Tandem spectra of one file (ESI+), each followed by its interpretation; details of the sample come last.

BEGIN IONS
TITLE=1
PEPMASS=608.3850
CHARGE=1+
87.0436 98 C4H7O2+
89.0594 822 C4H9O2+
103.0386 309
131.0692 64
133.0853 999 C6H13O3+
134.0889 50
147.0649 70
175.0944 96
177.1113 642 C8H17O4+
178.1169 47
221.1371 196 C10H21O5+
235.1167 52
265.1640 107 C12H25O6+
309.1896 71
547.3303 67
591.3567 717
592.3594 169
608.3840 544 precursor
END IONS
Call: Level 3: C26H54O14 | [M+NH4]+ | HO-PEG13-OH or isomer | OCCOCCOCCOCCOCCOCCOCCOCCOCCOCCOCCOCCOCCO. Retention time: 141 s.

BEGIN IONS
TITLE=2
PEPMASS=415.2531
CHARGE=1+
87.0438 46 C4H7O2+
89.0599 999 C4H9O2+
103.0384 44
107.0699 61 C4H11O3+
133.0854 901 C6H13O3+
175.0950 43 C8H15O4+
177.1108 373 C8H17O4+
178.1140 51
221.1359 78 C10H21O5+
235.1165 54
415.2513 150 precursor
END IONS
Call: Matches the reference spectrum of Nonaethylene glycol. Formula C18H38O10, ion [M+H]+, structure OCCOCCOCCOCCOCCOCCOCCOCCOCCO. Retention time: 54 s.

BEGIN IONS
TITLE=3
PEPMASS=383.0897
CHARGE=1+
104.0527 64 C4H10NS+
114.0383 404
121.0269 999 C7H5O2+
122.0314 138
123.1204 58
128.0504 201
160.0417 708 C6H10NO2S+
174.0570 224 C7H12NO2S+
175.0614 61
184.1456 58
207.0737 88
267.8620 56
268.1058 75
293.0927 61 C14H17N2O3S+ loss of C2H2O4
315.1656 62
331.2156 71
339.0995 274 C15H19N2O5S+ loss of CO2
365.0727 70
END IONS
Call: Likely formula C16H18N2O7S ([M+H]+, ion C16H19N2O7S+). Retention time: 122 s.
Chance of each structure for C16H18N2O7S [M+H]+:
CC1(C)SC(C(NC(=O)C(=O)c2ccc(O)cc2)C(=O)O)NC1C(=O)O (in silico), p=22%
something else, p=78%

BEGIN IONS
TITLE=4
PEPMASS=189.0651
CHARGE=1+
83.0849 54
108.9380 59
115.0776 50
119.0356 47
120.0484 47
121.9648 37
122.0453 62
125.0902 50
144.0421 46
144.9935 48
145.0454 42
161.0710 139 C9H9N2O+ loss of CO
165.0040 39
171.0550 593 C10H7N2O+ loss of H2O
172.0579 37
173.1123 37
179.1372 75
189.0656 999 precursor
END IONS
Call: Likely formula C10H8N2O2 ([M+H]+, ion C10H9N2O2+). Retention time: 60 s.
Chance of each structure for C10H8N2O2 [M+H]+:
6-(6-oxo-1H-pyridin-2-yl)-1H-pyridin-2-one, O=c1cccc(-c2cccc(=O)[nH]2)[nH]1, p=16%
2-(4-oxo-1H-pyridin-3-yl)-1H-pyridin-4-one, O=c1cc[nH]c(-c2c[nH]ccc2=O)c1, p=8%
2-(4-oxo-1H-pyridin-2-yl)-1H-pyridin-4-one, O=c1cc[nH]c(-c2cc(=O)cc[nH]2)c1, p=4%
something else, p=72%

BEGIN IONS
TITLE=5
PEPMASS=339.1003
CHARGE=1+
87.0258 121 C4H7S+
100.0401 77
121.0281 999 C7H5O2+
122.0302 42
128.0520 256 C6H10NS+
174.0574 323 C7H12NO2S+
178.0535 89 C6H12NO3S+
189.0656 58 C10H9N2O2+
207.0733 65
293.0945 164 C14H17N2O3S+ loss of CH2O2
321.0913 73 C15H17N2O4S+ loss of H2O
339.1006 491 precursor
END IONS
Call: Likely formula C15H18N2O5S ([M+H]+, ion C15H19N2O5S+). Retention time: 139 s.
Chance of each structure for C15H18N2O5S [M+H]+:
CC1(C)SC(CNC(=O)C(=O)c2ccc(O)cc2)NC1C(=O)O (in silico), p=12%
CC1(C)SC(C(C=O)NC(=O)c2ccccc2O)NC1C(=O)O (in silico), p=4%
something else, p=84%

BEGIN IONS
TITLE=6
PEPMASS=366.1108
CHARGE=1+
113.0366 60
114.0370 235 C5H8NS+
160.0416 999 C6H10NO2S+
161.0483 98
207.0783 108
END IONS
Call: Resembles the [M+H]+ spectrum of Phenethicillin (CC(Oc1ccccc1)C(=O)NC1C(=O)N2C1SC(C)(C)C2C(=O)O, m/z 365.1166); the precursor differs by +N -CH. 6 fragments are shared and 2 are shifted. That gives C16H19N3O5S ([M+H]+). The scaffold is a hypothesis. Retention time: 38 s.

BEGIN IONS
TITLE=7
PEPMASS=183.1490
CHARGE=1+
97.9675 76
113.9633 201
115.9798 70
131.9732 133
141.9577 133
156.1373 999 C9H18NO+ loss of HCN
157.1420 41
159.9688 290
177.9772 61
183.1482 325 precursor
END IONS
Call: Likely formula C10H18N2O ([M+H]+, ion C10H19N2O+). Retention time: 92 s.

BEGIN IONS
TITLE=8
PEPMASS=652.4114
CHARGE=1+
87.0438 129 C4H7O2+
89.0597 831 C4H9O2+
103.0388 127
131.0690 114 C6H11O3+
133.0857 999 C6H13O3+
134.0880 81
177.1123 445 C8H17O4+
178.1155 59
221.1387 180 C10H21O5+
265.1648 72
309.1923 61
353.2196 57
397.2462 44
635.3834 796
636.3885 236
637.3878 50
649.2996 52
652.4103 655 precursor
END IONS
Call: Level 3: C28H58O15 | [M+NH4]+ | HO-PEG14-OH or isomer | OCCOCCOCCOCCOCCOCCOCCOCCOCCOCCOCCOCCOCCOCCO. Retention time: 143 s.

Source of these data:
Sample origin: Homo sapiens
Acquired on: maXis
This injection: extract: 90% ethanol; method: RP C18 LC-MS/MS positive, maXis qTOF; material: feces (swab extract)
Project: AMG 500 antibiotics 09222016
Tags: Fecal, American Gut, antibiotic
Repository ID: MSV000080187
